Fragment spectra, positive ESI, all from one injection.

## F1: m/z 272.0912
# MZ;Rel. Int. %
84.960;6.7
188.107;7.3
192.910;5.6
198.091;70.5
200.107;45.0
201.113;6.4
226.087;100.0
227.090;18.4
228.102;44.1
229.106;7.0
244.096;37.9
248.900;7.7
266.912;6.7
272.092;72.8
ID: The ion is C15H14NO4+. Confidence 0.99. Elutes at 113 s.
Fragment ions: 188.107 C12H14NO+ loss of C3O3 | 198.091 C13H12NO+ loss of C2H2O3 | 200.107 C13H14NO+ loss of C2O3 | 226.087 C14H12NO2+ loss of CH2O2 | 228.102 C14H14NO2+ loss of CO2 | 244.096 C14H14NO3+ loss of CO | 272.092 C15H14NO4+ precursor

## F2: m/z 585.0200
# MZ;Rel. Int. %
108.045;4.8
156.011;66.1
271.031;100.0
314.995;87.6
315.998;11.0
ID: Unassigned. Elutes at 118 s.

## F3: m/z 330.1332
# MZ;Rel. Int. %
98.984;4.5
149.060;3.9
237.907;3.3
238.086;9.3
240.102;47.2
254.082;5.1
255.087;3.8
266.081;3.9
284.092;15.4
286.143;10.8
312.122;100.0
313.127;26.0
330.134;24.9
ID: The ion is C18H20NO5+. Confidence 0.95. Elutes at 120 s.
Possible structures for C18H19NO5 [M+H]+ (probability): Penicillidione A, CCC1=C(C)C(=O)C(C)(O)C(=O)C1=CNc1ccc(C(=O)O)cc1, p=5% | CCOC(=O)c1ccc(NC=C2C(=O)C(C)(O)C(=O)C=C2C)cc1, p=5% | none of these, p=90%
Fragment ions: 238.086 C15H12NO2+ loss of C3H8O3 | 240.102 C15H14NO2+ loss of C3H6O3 | 254.082 C15H12NO3+ loss of C3H8O2 | 284.092 C16H14NO4+ loss of C2H6O | 286.143 C17H20NO3+ loss of CO2 | 312.122 C18H18NO4+ loss of H2O | 330.134 C18H20NO5+ precursor

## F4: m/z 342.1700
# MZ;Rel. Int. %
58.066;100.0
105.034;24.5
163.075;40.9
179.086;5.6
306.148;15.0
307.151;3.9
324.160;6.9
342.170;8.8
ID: The ion is C20H24NO4+. Confidence 1.00. Elutes at 123 s.
Fragment ions: 58.066 C3H8N+ | 105.034 C7H5O+ | 163.075 C10H11O2+ loss of C10H13NO2 | 179.086 C14H11+ loss of C6H13NO4 | 306.148 C20H20NO2+ loss of 2 H2O | 324.160 C20H22NO3+ loss of H2O | 342.170 C20H24NO4+ precursor

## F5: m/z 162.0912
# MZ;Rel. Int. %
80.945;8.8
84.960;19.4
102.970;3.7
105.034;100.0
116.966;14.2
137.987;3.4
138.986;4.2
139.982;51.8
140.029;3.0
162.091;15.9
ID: The ion is C10H12NO+. Confidence 0.93. Elutes at 127 s.
Fragment ions: 105.034 C7H5O+ loss of C3H7N | 162.091 C10H12NO+ precursor

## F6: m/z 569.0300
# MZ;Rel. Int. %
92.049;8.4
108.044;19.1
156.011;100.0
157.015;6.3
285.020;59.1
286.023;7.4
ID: The ion is C20H19Cl2N8O4S2+. Class: Benzene and substituted derivatives. Confidence 1.00. Elutes at 130 s.
Fragment ions: 92.049 C6H6N+ | 108.044 C6H6NO+

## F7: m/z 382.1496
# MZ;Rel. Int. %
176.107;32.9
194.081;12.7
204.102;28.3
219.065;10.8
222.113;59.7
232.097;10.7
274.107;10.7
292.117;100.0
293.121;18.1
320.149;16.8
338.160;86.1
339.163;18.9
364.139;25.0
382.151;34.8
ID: The ion is C18H24NO8+. Confidence 0.92. Elutes at 134 s.
Fragment ions: 176.107 C11H14NO+ | 194.081 C10H12NO3+ loss of C8H12O5 | 204.102 C12H14NO2+ loss of C6H10O6 | 219.065 C12H11O4+ loss of C6H13NO4 | 222.113 C12H16NO3+ loss of C6H8O5 | 232.097 C13H14NO3+ loss of C5H10O5 | 274.107 C15H16NO4+ loss of C3H8O4 | 292.117 C15H18NO5+ loss of C3H6O3 | 320.149 C17H22NO5+ loss of CH2O3 | 338.160 C17H24NO6+ loss of CO2 | 364.139 C18H22NO7+ loss of H2O | 382.151 C18H24NO8+ precursor

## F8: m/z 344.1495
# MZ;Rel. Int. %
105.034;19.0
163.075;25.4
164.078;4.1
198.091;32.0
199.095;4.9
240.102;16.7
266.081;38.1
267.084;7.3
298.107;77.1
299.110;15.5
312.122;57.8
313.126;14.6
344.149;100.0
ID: Likely formula C19H21NO5 ([M+H]+, ion C19H22NO5+). Confidence 0.95. Elutes at 134 s.
Fragment ions: 105.034 C7H5O+ | 163.075 C10H11O2+ loss of C9H11NO3 | 198.091 C13H12NO+ loss of C6H10O4 | 240.102 C15H14NO2+ loss of C4H8O3 | 266.081 C16H12NO3+ loss of C3H10O2 | 298.107 C17H16NO4+ loss of C2H6O | 312.122 C18H18NO4+ loss of CH4O | 344.149 C19H22NO5+ precursor

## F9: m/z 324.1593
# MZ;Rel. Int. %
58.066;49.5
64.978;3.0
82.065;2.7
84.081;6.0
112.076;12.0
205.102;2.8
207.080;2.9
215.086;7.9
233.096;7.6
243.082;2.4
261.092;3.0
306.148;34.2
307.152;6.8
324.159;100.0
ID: Likely formula C20H21NO3 ([M+H]+, ion C20H22NO3+). Confidence 0.91. Elutes at 135 s.
Fragment ions: 58.066 C3H8N+ | 82.065 C5H8N+ | 84.081 C5H10N+ | 112.076 C6H10NO+ | 205.102 C16H13+ loss of C4H9NO3 | 207.080 C15H11O+ loss of C5H11NO2 | 215.086 C17H11+ loss of C3H11NO3 | 233.096 C17H13O+ loss of C3H9NO2 | 243.082 C18H11O+ loss of C2H11NO2 | 261.092 C18H13O2+ loss of C2H9NO | 306.148 C20H20NO2+ loss of H2O | 324.159 C20H22NO3+ precursor

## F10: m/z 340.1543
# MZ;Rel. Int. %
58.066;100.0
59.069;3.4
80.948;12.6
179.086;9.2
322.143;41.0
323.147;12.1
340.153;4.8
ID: The ion is C20H22NO4+. Confidence 0.97. Elutes at 136 s.
Fragment ions: 58.066 C3H8N+ | 179.086 C14H11+ loss of C6H11NO4 | 322.143 C20H20NO3+ loss of H2O | 340.153 C20H22NO4+ precursor

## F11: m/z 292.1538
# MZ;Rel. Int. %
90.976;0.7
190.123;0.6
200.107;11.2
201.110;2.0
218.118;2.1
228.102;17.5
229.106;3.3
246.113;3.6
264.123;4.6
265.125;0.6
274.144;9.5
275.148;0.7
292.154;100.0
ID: Likely formula C16H21NO4 ([M+H]+, ion C16H22NO4+). Confidence 0.97. Elutes at 136 s.
Fragment ions: 200.107 C13H14NO+ loss of C3H8O3 | 218.118 C13H16NO2+ loss of C3H6O2 | 228.102 C14H14NO2+ loss of C2H8O2 | 246.113 C14H16NO3+ loss of C2H6O | 264.123 C14H18NO4+ loss of C2H4 | 274.144 C16H20NO3+ loss of H2O | 292.154 C16H22NO4+ precursor

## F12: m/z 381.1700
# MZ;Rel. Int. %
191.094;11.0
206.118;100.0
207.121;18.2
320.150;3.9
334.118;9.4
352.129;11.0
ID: Unknown. Elutes at 139 s.

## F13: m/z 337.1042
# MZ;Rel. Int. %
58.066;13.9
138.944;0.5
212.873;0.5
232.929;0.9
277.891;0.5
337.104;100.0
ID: No annotation. Elutes at 140 s.

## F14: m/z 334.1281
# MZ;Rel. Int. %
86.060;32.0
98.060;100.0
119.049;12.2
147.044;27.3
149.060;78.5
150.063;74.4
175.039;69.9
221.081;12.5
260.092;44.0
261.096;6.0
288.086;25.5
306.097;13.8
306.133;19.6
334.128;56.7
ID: Likely formula C17H19NO6 ([M+H]+, ion C17H20NO6+). Confidence 0.91. Elutes at 143 s.
Fragment ions: 86.060 C4H8NO+ | 98.060 C5H8NO+ | 119.049 C8H7O+ | 147.044 C9H7O2+ loss of C8H13NO4 | 149.060 C9H9O2+ loss of C8H11NO4 | 175.039 C10H7O3+ loss of C7H13NO3 | 221.081 C12H13O4+ loss of C5H7NO2 | 260.092 C14H14NO4+ loss of C3H6O2 | 288.086 C15H14NO5+ loss of C2H6O | 306.097 C15H16NO6+ loss of C2H4 | 306.133 C16H20NO5+ loss of CO | 334.128 C17H20NO6+ precursor

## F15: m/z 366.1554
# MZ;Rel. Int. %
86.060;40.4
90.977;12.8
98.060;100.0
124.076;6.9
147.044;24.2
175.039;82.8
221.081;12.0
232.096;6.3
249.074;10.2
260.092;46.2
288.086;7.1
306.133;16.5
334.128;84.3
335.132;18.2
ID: Likely formula C18H23NO7 ([M+H]+, ion C18H24NO7+). Confidence 0.93. Elutes at 144 s.
Fragment ions: 86.060 C4H8NO+ | 98.060 C5H8NO+ | 124.076 C7H10NO+ | 147.044 C9H7O2+ | 175.039 C10H7O3+ loss of C8H17NO4 | 221.081 C12H13O4+ loss of C6H11NO3 | 232.096 C13H14NO3+ loss of C5H10O4 | 249.074 C13H13O5+ loss of C5H11NO2 | 260.092 C14H14NO4+ loss of C4H10O3 | 288.086 C15H14NO5+ loss of C3H10O2 | 306.133 C16H20NO5+ loss of C2H4O2 | 334.128 C17H20NO6+ loss of CH4O

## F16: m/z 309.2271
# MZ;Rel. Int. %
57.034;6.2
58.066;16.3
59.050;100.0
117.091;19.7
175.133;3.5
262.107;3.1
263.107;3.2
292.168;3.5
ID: Likely formula C15H32O6 ([M+H]+, ion C15H33O6+). Confidence 0.97. Elutes at 145 s.
Possible structures for C15H32O6 [M+H]+ (probability): PPG (5), CC(O)COC(C)COC(C)COC(C)COC(C)CO, p=28% | CC(O)COCC(C)OC(C)COCC(C)OC(C)CO, p=8% | CC(O)COC(C)COCC(C)OCC(C)OCC(C)O, p=4% | OCCCOCCCOCCCOCCCOCCCO, p=3% | none of these, p=57%
Fragment ions: 57.034 C3H5O+ | 59.050 C3H7O+ | 117.091 C6H13O2+ loss of C9H20O4

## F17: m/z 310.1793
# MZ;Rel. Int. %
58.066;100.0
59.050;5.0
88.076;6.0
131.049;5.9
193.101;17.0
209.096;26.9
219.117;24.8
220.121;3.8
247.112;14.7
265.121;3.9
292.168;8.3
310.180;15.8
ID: The ion is C20H24NO2+. Confidence 1.00. Elutes at 151 s.
Fragment ions: 58.066 C3H8N+ | 59.050 C3H7O+ | 88.076 C4H10NO+ | 131.049 C9H7O+ loss of C11H17NO | 193.101 C15H13+ loss of C5H11NO2 | 209.096 C15H13O+ loss of C5H11NO | 219.117 C17H15+ loss of C3H9NO2 | 247.112 C18H15O+ loss of C2H9NO | 292.168 C20H22NO+ loss of H2O | 310.180 C20H24NO2+ precursor

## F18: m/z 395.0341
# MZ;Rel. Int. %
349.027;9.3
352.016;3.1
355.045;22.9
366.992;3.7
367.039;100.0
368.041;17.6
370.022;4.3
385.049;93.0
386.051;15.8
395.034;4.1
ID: Not annotated. Elutes at 157 s.

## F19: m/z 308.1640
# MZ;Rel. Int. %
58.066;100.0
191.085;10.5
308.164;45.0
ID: The ion is C20H22NO2+. Confidence 0.96. Elutes at 161 s.
Fragment ions: 58.066 C3H8N+ | 191.085 C15H11+ loss of C5H11NO2 | 308.164 C20H22NO2+ precursor

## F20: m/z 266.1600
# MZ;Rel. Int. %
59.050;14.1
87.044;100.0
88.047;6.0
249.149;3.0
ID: Likely formula C11H20O6 ([M+NH4]+, ion C11H24NO6+). Confidence 0.93. Elutes at 162 s.
Fragment ions: 59.050 C3H7O+ | 87.044 C4H7O2+ loss of C7H17NO4

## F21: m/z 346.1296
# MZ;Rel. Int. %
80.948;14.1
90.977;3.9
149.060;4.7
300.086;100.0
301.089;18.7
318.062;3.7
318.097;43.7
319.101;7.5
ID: Likely formula C18H19NO6 ([M+H]+, ion C18H20NO6+). Confidence 0.95. Elutes at 169 s.
Fragment ions: 149.060 C9H9O2+ loss of C9H11NO4 | 300.086 C16H14NO5+ loss of C2H6O | 318.097 C16H16NO6+ loss of C2H4

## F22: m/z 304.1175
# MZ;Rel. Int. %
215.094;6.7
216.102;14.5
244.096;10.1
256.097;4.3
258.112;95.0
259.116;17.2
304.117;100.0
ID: Likely formula C16H17NO5 ([M+H]+, ion C16H18NO5+). Confidence 0.91. Elutes at 169 s.
Fragment ions: 216.102 C13H14NO2+ loss of C3H4O3 | 244.096 C14H14NO3+ loss of C2H4O2 | 256.097 C15H14NO3+ loss of CH4O2 | 258.112 C15H16NO3+ loss of CH2O2 | 304.117 C16H18NO5+ precursor

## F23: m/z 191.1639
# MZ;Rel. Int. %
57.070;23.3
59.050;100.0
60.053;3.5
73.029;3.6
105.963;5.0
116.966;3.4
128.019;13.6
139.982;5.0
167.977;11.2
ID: Likely formula C10H22O3 ([M+H]+, ion C10H23O3+). Class: Organooxygen compounds. Confidence 0.99. Elutes at 171 s.
Possible structures for C10H22O3 [M+H]+ (probability): 1-(1-butoxypropan-2-yloxy)propan-2-ol, CCCCOCC(C)OCC(C)O, p=21% | 3-(3-butoxypropoxy)propan-1-ol, CCCCOCCCOCCCO (in silico), p=5% | 2-(2-butoxypropoxy)propan-1-ol, CCCCOC(C)COC(C)CO, p=4% | none of these, p=70%
Fragment ions: 57.070 C4H9+ loss of C6H14O3 | 59.050 C3H7O+ loss of C7H16O2

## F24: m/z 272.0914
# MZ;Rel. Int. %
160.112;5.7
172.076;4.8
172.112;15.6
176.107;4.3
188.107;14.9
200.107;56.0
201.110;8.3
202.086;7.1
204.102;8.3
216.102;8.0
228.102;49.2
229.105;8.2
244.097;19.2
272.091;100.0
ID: The ion is C15H14NO4+. Confidence 0.99. Elutes at 173 s.
Fragment ions: 172.076 C11H10NO+ loss of C4H4O3 | 172.112 C12H14N+ loss of C3O4 | 188.107 C12H14NO+ loss of C3O3 | 200.107 C13H14NO+ loss of C2O3 | 202.086 C12H12NO2+ loss of C3H2O2 | 216.102 C13H14NO2+ loss of C2O2 | 228.102 C14H14NO2+ loss of CO2 | 244.097 C14H14NO3+ loss of CO | 272.091 C15H14NO4+ precursor

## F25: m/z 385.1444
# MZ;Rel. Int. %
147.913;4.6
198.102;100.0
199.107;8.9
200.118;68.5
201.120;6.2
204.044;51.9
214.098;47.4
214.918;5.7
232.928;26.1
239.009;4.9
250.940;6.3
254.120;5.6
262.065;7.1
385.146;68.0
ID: Likely formula C18H20N6O2S ([M+H]+, ion C18H21N6O2S+). Confidence 0.98. Elutes at 174 s.
Possible structures for C18H20N6O2S [M+H]+ (probability): Cc1cc(C)nc(Nc2ccc(S(=O)(=O)Nc3nc(C)cc(C)n3)cc2)n1 (in silico), p=23% | none of these, p=77%
Fragment ions: 200.118 C12H14N3+ loss of C6H7N3O2S | 214.098 C12H12N3O+ loss of C6H9N3OS | 262.065 C12H12N3O2S+ loss of C6H9N3 | 385.146 C18H21N6O2S+ precursor

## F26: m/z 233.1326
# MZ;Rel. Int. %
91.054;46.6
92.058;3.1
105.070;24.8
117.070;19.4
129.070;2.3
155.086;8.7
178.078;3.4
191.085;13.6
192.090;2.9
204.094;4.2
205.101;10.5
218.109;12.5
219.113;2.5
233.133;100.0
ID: The ion is C18H17+. Confidence 1.00. Elutes at 175 s.
Fragment ions: 91.054 C7H7+ loss of C11H10 | 105.070 C8H9+ loss of C10H8 | 117.070 C9H9+ loss of C9H8 | 129.070 C10H9+ loss of C8H8 | 155.086 C12H11+ loss of C6H6 | 191.085 C15H11+ loss of C3H6 | 205.101 C16H13+ loss of C2H4 | 233.133 C18H17+ precursor

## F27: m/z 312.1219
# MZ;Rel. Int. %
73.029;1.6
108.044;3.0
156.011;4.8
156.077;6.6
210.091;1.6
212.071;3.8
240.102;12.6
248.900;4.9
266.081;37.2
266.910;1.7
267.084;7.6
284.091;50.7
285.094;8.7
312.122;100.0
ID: Likely formula C18H17NO4 ([M+H]+, ion C18H18NO4+). Confidence 0.90. Elutes at 179 s.
Fragment ions: 108.044 C6H6NO+ | 212.071 C13H10NO2+ loss of C5H8O2 | 240.102 C15H14NO2+ loss of C3H4O2 | 266.081 C16H12NO3+ loss of C2H6O | 284.091 C16H14NO4+ loss of C2H4 | 312.122 C18H18NO4+ precursor

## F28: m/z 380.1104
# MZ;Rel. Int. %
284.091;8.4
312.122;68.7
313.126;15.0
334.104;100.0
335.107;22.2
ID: The ion is C19H19NNaO6+. This ion alone may not settle the call. Confidence 0.92. Elutes at 180 s.
Fragment ions: 334.104 C18H17NNaO4+ loss of CH2O2

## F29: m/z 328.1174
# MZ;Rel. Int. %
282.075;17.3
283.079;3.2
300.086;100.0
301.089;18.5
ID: Likely formula C18H17NO5 ([M+H]+, ion C18H18NO5+). Confidence 0.94. Elutes at 181 s.
Fragment ions: 282.075 C16H12NO4+ loss of C2H6O | 300.086 C16H14NO5+ loss of C2H4

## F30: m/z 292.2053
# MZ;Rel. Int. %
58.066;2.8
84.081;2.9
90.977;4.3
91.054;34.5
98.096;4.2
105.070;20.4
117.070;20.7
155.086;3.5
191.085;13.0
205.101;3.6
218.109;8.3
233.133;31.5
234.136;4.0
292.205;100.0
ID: Likely formula C21H25N ([M+H]+, ion C21H26N+). Confidence 0.98. Elutes at 184 s.
Possible structures (probability): CCN(C)CCC=C1c2ccccc2CCc2ccccc21 as [M+H]+, p=44% | CC(C)NCCC=C1c2ccccc2CCc2ccccc21 as [M+H]+, p=17% | C[N+](C)(C)CCC=C1c2ccccc2CCc2ccccc21 as [M]+, p=6% | none of these, p=33%
Fragment ions: 58.066 C3H8N+ | 84.081 C5H10N+ | 91.054 C7H7+ | 98.096 C6H12N+ loss of C15H14 | 105.070 C8H9+ loss of C13H17N | 117.070 C9H9+ loss of C12H17N | 155.086 C12H11+ loss of C9H15N | 191.085 C15H11+ loss of C6H15N | 205.101 C16H13+ loss of C5H13N | 233.133 C18H17+ loss of C3H9N | 292.205 C21H26N+ precursor

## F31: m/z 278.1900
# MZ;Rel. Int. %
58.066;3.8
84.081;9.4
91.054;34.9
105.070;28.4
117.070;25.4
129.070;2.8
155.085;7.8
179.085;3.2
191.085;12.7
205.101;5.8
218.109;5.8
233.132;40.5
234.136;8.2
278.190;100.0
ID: Neutral formula C20H23N ([M+H]+); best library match Amitriptyline, SMILES CN(C)CCC=C1c2ccccc2CCc2ccccc21. Elutes at 186 s.
Fragment ions: 58.066 C3H8N+ dimethyliminium | 84.081 C5H10N+ loss of C15H14 | 91.054 C7H7+ benzyl/tropylium | 105.070 C8H9+ loss of C12H15N | 117.070 C9H9+ loss of C11H15N | 129.070 C10H9+ loss of C10H15N | 155.085 C12H11+ loss of C8H13N | 179.085 C14H11+ loss of C6H13N | 191.085 C15H11+ loss of C5H13N | 205.101 C16H13+ loss of C4H11N | 233.132 C18H17+ loss of C2H7N | 278.190 C20H24N+ precursor

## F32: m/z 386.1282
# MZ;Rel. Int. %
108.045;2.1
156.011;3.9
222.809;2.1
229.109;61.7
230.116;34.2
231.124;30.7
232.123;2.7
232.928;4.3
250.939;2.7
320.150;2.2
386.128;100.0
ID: Likely formula C18H19N5O3S ([M+H]+, ion C18H20N5O3S+). Confidence 0.99. Elutes at 186 s.
Possible structures for C18H19N5O3S [M+H]+ (probability): Nc1ccc(S(=O)(=O)Nc2nc3ccccc3nc2N2CCOCC2)cc1, p=11% | none of these, p=89%
Fragment ions: 156.011 C6H6NO2S+ | 229.109 C12H13N4O+ loss of C6H7NO2S | 231.124 C12H15N4O+ loss of C6H5NO2S | 386.128 C18H20N5O3S+ precursor

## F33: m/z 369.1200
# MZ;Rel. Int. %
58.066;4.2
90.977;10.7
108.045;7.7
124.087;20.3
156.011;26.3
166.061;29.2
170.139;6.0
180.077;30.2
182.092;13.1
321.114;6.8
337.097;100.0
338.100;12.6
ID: Likely formula C15H20N4O5S ([M+H]+, ion C15H21N4O5S+). Class: Benzene and substituted derivatives. Confidence 0.98. Elutes at 196 s.
Fragment ions: 58.066 C3H8N+ | 108.045 C6H6NO+ | 124.087 C6H10N3+ | 156.011 C6H6NO2S+ | 166.061 C7H8N3O2+ | 180.077 C8H10N3O2+ loss of C7H11NO3S | 182.092 C8H12N3O2+ loss of C7H9NO3S | 337.097 C14H17N4O4S+ loss of CH4O

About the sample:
Sample origin: Homo sapiens
Acquired on: Q Exactive
This injection: method: C18 reverse phase, positive ESI, Q Exactive; extract: ethanol-water (9:1); run type: standard
